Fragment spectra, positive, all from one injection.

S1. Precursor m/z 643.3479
strong (>30%): 97.029 [C5H5O2+] 243.088 [C12H11N4O2+]
medium (5-30%): 96.045 134.097 135.081 [C9H11O+] 244.090 315.109 [C18H15F2NO2+•] 339.109 [C20H15F2NO2+•] 607.324 625.335 [C38H43F2N4O2+ (H2O lost)] 643.345 [precursor]
weak (<5%): 84.082 141.091 196.133 269.103 291.113 297.096 311.115 [C16H15N4O3+] 316.112 430.211 [C27H26F2N3+] 608.326 626.339
-> Ion C38H45F2N4O3+; neutral C38H44F2N4O3, RDBE 18; structure open. It comes off at 496 s.

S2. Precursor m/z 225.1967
strong (>30%): 225.197 [precursor]
medium (5-30%): 83.086 [C6H11+ (C7H14N2O lost)] 100.113 [C6H14N+ (C7H11NO lost)] 143.119 [C7H15N2O+ (C6H10 lost)]
weak (<5%): 55.055 [C4H7+ (C9H18N2O lost)] 61.041 65.037 95.051 101.115 104.050 105.035 105.045 116.108 123.044 144.122 150.027
-> Dicyclohexylurea, O=C(NC1CCCCC1)NC1CCCCC1; C13H24N2O, [M+H]+. No standard was run. It comes off at 496 s.
Candidates for C13H24N2O [M+H]+, with the chance of each: Dicyclohexylurea, O=C(NC1CCCCC1)NC1CCCCC1 97% | not listed 3%

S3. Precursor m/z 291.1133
strong (>30%): 105.034 [C7H5O+ (C11H10N2O lost)] 291.113 [precursor]
medium (5-30%): 95.050 [C6H7O+ (C12H8N2O lost)] 203.083 [C11H11N2O2+ (C7H4 lost)] 263.118 [C17H15N2O+ (CO lost)]
weak (<5%): 77.039 [C6H5+] 91.055 106.038 107.025 125.036 185.073 [C11H9N2O+ (C7H6O lost)] 213.066 264.120 274.124
-> Likely formula C18H14N2O2 ([M+H]+, ion C18H15N2O2+). It comes off at 497 s.

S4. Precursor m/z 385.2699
strong (>30%): 84.081 [C5H10N+] 123.118 [C9H15+] 158.118 [C8H16NO2+] 210.149 [C12H20NO2+ (C8H17NO3 lost)]
medium (5-30%): 60.045 [C2H6NO+] 81.070 [C6H9+] 87.057 91.056 95.086 [C7H11+] 99.081 [C6H11O+] 102.055 [C4H8NO2+] 109.105 123.082 [C8H11O+] 140.108 [C8H14NO+] 141.093 [C8H13O2+] 153.104 209.130 [C11H17N2O2+ (C9H20O3 lost)] 227.138 228.159 [C12H22NO3+ (C8H15NO2 lost)] 349.249 [C20H33N2O3+ (2 H2O lost)] 367.262 [C20H35N2O4+ (H2O lost)] 368.266
-> Ion formula C20H37N2O5+; adduct and structure open. It comes off at 497 s.

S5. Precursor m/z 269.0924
strong (>30%): 154.066 [C11H8N+ (C4H5NO3 lost)] 181.077 [C12H9N2+ (C3H4O3 lost)] 227.082 [C13H11N2O2+ (C2H2O lost)] 255.077 [C14H11N2O3+ (CH2 lost)]
medium (5-30%): 128.051 155.064 182.079 209.071 [C13H9N2O+ (C2H4O2 lost)] 228.086 237.066 [C14H9N2O2+ (CH4O lost)] 256.081
weak (<5%): 130.066 140.051 145.066 146.061 153.058 179.061 180.069 210.075 269.092 [precursor]
-> Likely formula C15H12N2O3 ([M+H]+, ion C15H13N2O3+). Likely class: Harmala alkaloids. It comes off at 498 s.
Candidates for C15H12N2O3 [M+H]+, with the chance of each: COC(=O)c1cc2c([nH]c3ccccc32)c(C(C)=O)n1 14% | COC(=O)c1cc2c([nH]c3ccccc32)c(C=CO)n1 (in silico) 9% | COC(=O)c1nc(C=O)c2[nH]c3ccccc3c2c1C 6% | not listed 71%

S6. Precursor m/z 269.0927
strong (>30%): 154.066 [C11H8N+ (C4H5NO3 lost)] 181.076 [C12H9N2+ (C3H4O3 lost)] 227.082 [C13H11N2O2+ (C2H2O lost)] 255.076 [C14H11N2O3+ (CH2 lost)]
medium (5-30%): 155.064 182.082 209.073 [C13H9N2O+ (C2H4O2 lost)] 228.084 256.080
weak (<5%): 97.065 127.055 128.049 129.070 130.163 140.052 145.065 146.062 153.058 156.068 164.047 237.068 269.093 [precursor]
-> Likely formula C15H12N2O3 ([M+H]+, ion C15H13N2O3+). It comes off at 499 s.
Candidates for C15H12N2O3 [M+H]+, with the chance of each: COC(=O)c1cc2c([nH]c3ccccc32)c(C(C)=O)n1 14% | COC(=O)c1cc2c([nH]c3ccccc32)c(C=CO)n1 (in silico) 9% | COC(=O)c1nc(C=O)c2[nH]c3ccccc3c2c1C 6% | not listed 71%

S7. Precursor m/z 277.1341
strong (>30%): 277.134 [precursor]
medium (5-30%): 81.045 [C4H5N2+ (C14H12O lost)] 91.055 [C7H7+ (C11H10N2O lost)] 159.092 [C10H11N2+ (C8H6O lost)] 199.087 [C12H11N2O+ (C6H6 lost)]
weak (<5%): 82.047 92.058 128.051 155.063 160.095 181.076 259.123 [C18H15N2+ (H2O lost)]
-> Ion formula C18H17N2O+; adduct and structure open. It comes off at 499 s.

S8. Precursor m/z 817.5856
strong (>30%): 355.264 [C24H35O2+] 373.275 [C24H37O3+]
medium (5-30%): 356.267 374.278 817.584 [precursor]
weak (<5%): 213.164 245.154 319.242 337.253 [C24H33O+] 357.270 375.281 391.285 799.573
-> Ion formula C48H81O10+; adduct and structure open. Likely class: Steroids and steroid derivatives. It comes off at 500 s.
Candidates for C24H40O5 [2M+H]+, with the chance of each: cholic acid, CC(CCC(=O)O)C1CCC2C3C(O)CC4CC(O)CCC4(C)C3CC(O)C12C 30% | not listed 70%

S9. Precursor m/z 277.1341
strong (>30%): 91.055 [C7H7+ (C11H10N2O lost)] 277.134 [precursor]
medium (5-30%): 81.045 [C4H5N2+ (C14H12O lost)] 159.092 [C10H11N2+ (C8H6O lost)] 199.087 [C12H11N2O+ (C6H6 lost)]
weak (<5%): 82.048 92.058 127.055 160.095 181.076 200.090 259.124 [C18H15N2+ (H2O lost)]
-> Ion formula C18H17N2O+; adduct and structure open. It comes off at 500 s.

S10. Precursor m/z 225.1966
strong (>30%): 225.197 [precursor]
medium (5-30%): 83.086 [C6H11+ (C7H14N2O lost)] 100.112 [C6H14N+ (C7H11NO lost)] 143.119 [C7H15N2O+ (C6H10 lost)]
weak (<5%): 55.055 [C4H7+ (C9H18N2O lost)] 61.041 81.071 91.056 101.118
-> C13H24N2O, seen as [M+H]+. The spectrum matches Dicyclohexylurea, C1(NC(=O)NC2CCCCC2)CCCCC1 (MSI level 2). Regioisomers cannot be ruled out by MS2. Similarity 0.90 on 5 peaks. It comes off at 500 s.

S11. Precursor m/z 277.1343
strong (>30%): 277.134 [precursor]
medium (5-30%): 81.045 [C4H5N2+ (C14H12O lost)] 91.055 [C7H7+ (C11H10N2O lost)] 159.092 [C10H11N2+ (C8H6O lost)] 199.087 [C12H11N2O+ (C6H6 lost)]
weak (<5%): 82.049 92.058 157.076 160.095 181.077 259.123 [C18H15N2+ (H2O lost)]
-> Ion formula C18H17N2O+; adduct and structure open. It comes off at 500 s.

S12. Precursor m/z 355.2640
strong (>30%): 355.264 [precursor]
medium (5-30%): 91.055 [C7H7+] 105.070 [C8H9+] 107.086 [C8H11+] 119.086 [C9H11+] 131.086 [C10H11+] 145.102 [C11H13+] 147.118 [C11H15+] 159.118 [C12H15+ (C12H20O2 lost)] 213.164 [C16H21+ (C8H14O2 lost)]
weak (<5%): 81.070 [C6H9+] 93.071 [C7H9+] 95.086 [C7H11+] 121.102 [C9H13+] 133.102 [C10H13+] 143.087 [C11H11+] 157.103 161.134 185.132 [C14H17+ (C10H18O2 lost)] 199.149 [C15H19+ (C9H16O2 lost)] 239.180 [C18H23+ (C6H12O2 lost)] 245.154 [C16H21O2+ (C8H14 lost)]
-> Ion formula C24H35O2+; adduct and structure open. It comes off at 501 s.

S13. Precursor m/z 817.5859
strong (>30%): 355.264 [C24H35O2+] 373.274 [C24H37O3+]
medium (5-30%): 356.267 374.278
weak (<5%): 245.154 337.252 357.270 391.284 817.582 [precursor]
-> Ion formula C48H81O10+; adduct and structure open. It comes off at 501 s.
Candidates for C24H40O5 [2M+H]+, with the chance of each: cholic acid, CC(CCC(=O)O)C1CCC2C3C(O)CC4CC(O)CCC4(C)C3CC(O)C12C 30% | not listed 70%

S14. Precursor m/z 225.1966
strong (>30%): 100.113 [C6H14N+ (C7H11NO lost)] 225.197 [precursor]
medium (5-30%): 55.055 [C4H7+ (C9H18N2O lost)] 83.087 [C6H11+ (C7H14N2O lost)] 143.119 [C7H15N2O+ (C6H10 lost)]
weak (<5%): 61.040 91.056 95.086 101.117 144.125
-> Dicyclohexylurea, O=C(NC1CCCCC1)NC1CCCCC1; C13H24N2O, [M+H]+. No standard was run. Likely class: Organic carbonic acids and derivatives. It comes off at 501 s.
Candidates for C13H24N2O [M+H]+, with the chance of each: Dicyclohexylurea, O=C(NC1CCCCC1)NC1CCCCC1 98% | not listed 2%

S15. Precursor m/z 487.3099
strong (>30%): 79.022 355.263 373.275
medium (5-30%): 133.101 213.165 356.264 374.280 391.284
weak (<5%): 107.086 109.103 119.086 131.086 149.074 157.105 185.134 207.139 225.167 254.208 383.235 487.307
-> No confident match or formula. It comes off at 501 s.

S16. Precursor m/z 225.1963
strong (>30%): 225.196 [precursor]
medium (5-30%): 83.086 [C6H11+ (C7H14N2O lost)] 100.113 [C6H14N+ (C7H11NO lost)] 143.119 [C7H15N2O+ (C6H10 lost)]
weak (<5%): 55.055 [C4H7+ (C9H18N2O lost)] 61.040 81.071 91.054 95.086 [C7H11+ (C6H14N2O lost)] 101.117 109.101 144.123
-> Dicyclohexylurea, O=C(NC1CCCCC1)NC1CCCCC1; C13H24N2O, [M+H]+. No standard was run. Likely class: Organic carbonic acids and derivatives. It comes off at 501 s.
Candidates for C13H24N2O [M+H]+, with the chance of each: Dicyclohexylurea, O=C(NC1CCCCC1)NC1CCCCC1 97% | not listed 3%

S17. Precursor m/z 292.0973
strong (>30%): 191.086 [C15H11+ (C3H3NO3 lost)] 217.089 [C16H11N+•] 274.087 [C18H12NO2+ (H2O lost)] 292.097 [precursor]
medium (5-30%): 91.055 [C7H7+] 189.070 190.078 218.095 246.092 [C17H12NO+ (CH2O2 lost)] 256.075 257.083 [C18H11NO+•] 264.103 [C17H14NO2+ (CO lost)] 275.072 [C18H11O3+ (NH3 lost)]
weak (<5%): 103.054 130.066 165.070 192.091 202.079 216.083 [C16H10N+ (C2H4O3 lost)] 219.081 229.067 [C17H9O+ (CH5NO2 lost)] 276.074
-> Likely formula C18H13NO3 ([M+H]+, ion C18H14NO3+). It comes off at 503 s.

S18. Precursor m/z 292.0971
strong (>30%): 191.087 [C15H11+ (C3H3NO3 lost)] 217.089 [C16H11N+•] 274.087 [C18H12NO2+ (H2O lost)] 292.097 [precursor]
medium (5-30%): 91.055 [C7H7+] 105.034 [C7H5O+ (C11H9NO2 lost)] 130.067 189.071 [C15H9+ (C3H5NO3 lost)] 218.094 246.093 [C17H12NO+ (CH2O2 lost)] 256.079 257.080 264.102 [C17H14NO2+ (CO lost)] 275.076
weak (<5%): 89.039 [C7H5+] 118.065 202.078 218.077 229.064 247.077 [C17H11O2+ (CH3NO lost)] 247.097 265.104
-> Likely formula C18H13NO3 ([M+H]+, ion C18H14NO3+). It comes off at 504 s.

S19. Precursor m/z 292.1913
strong (>30%): 123.045 [C7H7O2+ (C10H19NO lost)] 140.071 [C7H10NO2+ (C10H16O lost)] 182.082 [C9H12NO3+ (C8H14 lost)] 274.181 [C17H24NO2+ (H2O lost)]
medium (5-30%): 81.071 [C6H9+] 91.054 [C7H7+] 93.071 [C7H9+ (C10H17NO3 lost)] 95.050 [C6H7O+ (C11H19NO2 lost)] 95.086 [C7H11+ (C10H15NO3 lost)] 109.102 [C8H13+ (C9H13NO3 lost)] 121.030 [C7H5O2+ (C10H21NO lost)] 133.103 [C10H13+ (C7H13NO3 lost)] 137.060 [C8H9O2+ (C9H17NO lost)] 138.056 [C7H8NO2+ (C10H18O lost)] 141.056 [C7H9O3+ (C10H17N lost)] 154.087 [C8H12NO2+ (C9H14O lost)] 165.056 [C9H9O3+ (C8H17N lost)] 197.133 [C15H17+ (C2H9NO3 lost)] 200.093 215.143 [C15H19O+ (C2H7NO2 lost)] 275.185 292.192 [precursor]
-> Ion formula probably C17H26NO3+. It comes off at 507 s.

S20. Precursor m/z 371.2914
strong (>30%): 102.092 [C5H12NO+] 335.270 [C20H35N2O2+ (2 H2O lost)] 353.280 [C20H37N2O3+ (H2O lost)]
medium (5-30%): 79.022 81.070 [C6H9+] 84.081 [C5H10N+] 109.102 [C8H13+] 123.117 [C9H15+] 140.145 [C9H18N+] 153.103 [C8H13N2O+] 158.155 [C9H20NO+] 196.134 [C11H18NO2+ (C9H21NO2 lost)] 209.165 [C12H21N2O+ (C8H18O3 lost)] 214.144 [C11H20NO3+ (C9H19NO lost)] 227.176 [C12H23N2O2+ (C8H16O2 lost)] 336.274 354.284
weak (<5%): 97.041 [C4H5N2O+] 103.095 141.128 [C9H17O+] 171.115 186.149
-> Likely formula C20H38N2O4 ([M+H]+, ion C20H39N2O4+). Likely class: Carboxylic acids and derivatives. It comes off at 507 s.

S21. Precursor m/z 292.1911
strong (>30%): 123.045 [C7H7O2+ (C10H19NO lost)] 140.071 [C7H10NO2+ (C10H16O lost)] 182.082 [C9H12NO3+ (C8H14 lost)] 274.181 [C17H24NO2+ (H2O lost)]
medium (5-30%): 81.070 [C6H9+] 91.055 [C7H7+] 93.070 [C7H9+ (C10H17NO3 lost)] 95.050 [C6H7O+ (C11H19NO2 lost)] 95.086 [C7H11+ (C10H15NO3 lost)] 109.102 [C8H13+ (C9H13NO3 lost)] 133.102 [C10H13+ (C7H13NO3 lost)] 137.060 [C8H9O2+ (C9H17NO lost)] 141.055 [C7H9O3+ (C10H17N lost)] 141.071 [C11H9+ (C6H17NO3 lost)] 154.087 [C8H12NO2+ (C9H14O lost)] 165.055 [C9H9O3+ (C8H17N lost)] 183.083 197.133 [C15H17+ (C2H9NO3 lost)] 200.092 215.143 275.185 292.192 [precursor]
-> Ion formula probably C17H26NO3+. It comes off at 508 s.

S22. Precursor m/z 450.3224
strong (>30%): 414.302 [C26H40NO3+ (2 H2O lost)]
medium (5-30%): 107.086 [C8H11+] 339.269 [C24H35O+ (C2H9NO4 lost)] 415.305 432.311 [C26H42NO4+ (H2O lost)]
weak (<5%): 93.071 [C7H9+] 95.086 [C7H11+] 105.071 [C8H9+] 109.102 [C8H13+] 119.087 [C9H11+] 121.102 133.102 [C10H13+] 135.117 [C10H15+] 145.102 147.118 [C11H15+] 149.134 159.118 161.133 211.149 215.181 321.259 416.307
-> [M+H]+ of C26H43NO5: Glycoursodeoxycholic acid, CC(CCC(=O)NCC(=O)O)C1CCC2C3C(O)CC4CC(O)CCC4(C)C3CCC12C, or an isomer much like it. It comes off at 511 s.

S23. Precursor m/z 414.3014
strong (>30%): 414.301 [precursor]
medium (5-30%): 81.070 [C6H9+] 93.071 [C7H9+] 95.086 [C7H11+] 105.071 [C8H9+] 107.086 [C8H11+] 109.102 [C8H13+] 119.087 121.103 131.087 [C10H11+] 133.102 [C10H13+] 145.102 [C11H13+] 147.118 [C11H15+] 158.082 [C7H12NO3+] 159.117 [C12H15+] 161.133 [C12H17+] 215.179 [C16H23+ (C10H17NO3 lost)] 321.260 [C24H33+ (C2H7NO3 lost)] 339.270 [C24H35O+ (C2H5NO2 lost)]
weak (<5%): 76.040 [C2H6NO2+] 91.054 [C7H7+] 135.117 [C10H15+]
-> Ion formula C26H40NO3+; adduct and structure open. Possibly formed in the source. It comes off at 511 s.

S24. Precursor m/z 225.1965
strong (>30%): 100.113 [C6H14N+ (C7H11NO lost)] 225.196 [precursor]
medium (5-30%): 55.054 [C4H7+ (C9H18N2O lost)] 83.086 [C6H11+ (C7H14N2O lost)] 143.119 [C7H15N2O+ (C6H10 lost)]
weak (<5%): 61.040 69.070 [C5H9+ (C8H16N2O lost)] 81.070 [C6H9+ (C7H16N2O lost)] 91.055 [C7H7+ (C6H18N2O lost)] 93.070 [C7H9+ (C6H16N2O lost)] 95.085 [C7H11+ (C6H14N2O lost)] 97.063 97.104 101.116 107.086 [C8H11+ (C5H14N2O lost)] 109.102 [C8H13+ (C5H12N2O lost)] 121.103 [C9H13+ (C4H12N2O lost)] 135.019 135.119 139.112 [C9H15O+ (C4H10N2 lost)] 153.127 [C10H17O+ (C3H8N2 lost)] 191.180
-> Dicyclohexylurea, O=C(NC1CCCCC1)NC1CCCCC1; C13H24N2O, [M+H]+. No standard was run. Likely class: Organic carbonic acids and derivatives. It comes off at 511 s.
Candidates for C13H24N2O [M+H]+, with the chance of each: Dicyclohexylurea, O=C(NC1CCCCC1)NC1CCCCC1 94% | not listed 6%

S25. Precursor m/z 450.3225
strong (>30%): 414.301 [C26H40NO3+ (2 H2O lost)]
medium (5-30%): 339.269 [C24H35O+ (C2H9NO4 lost)] 415.304 432.312 [C26H42NO4+ (H2O lost)]
weak (<5%): 93.071 95.086 105.070 107.086 [C8H11+] 109.102 119.087 121.102 133.102 135.117 145.102 147.118 149.134 158.082 159.118 161.133 215.180 321.258 416.308
-> [M+H]+ of C26H43NO5: Glycoursodeoxycholic acid, CC(CCC(=O)NCC(=O)O)C1CCC2C3C(O)CC4CC(O)CCC4(C)C3CCC12C, or an isomer much like it. Likely class: Steroids and steroid derivatives. It comes off at 512 s.

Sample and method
Organism or sample type: Streptomyces sp. BRA-346
Instrument: ESI-qQTOF Impact II
Dose: 100 ug/ml
Treatment: ampicillin
Medium: A1 medium
Title: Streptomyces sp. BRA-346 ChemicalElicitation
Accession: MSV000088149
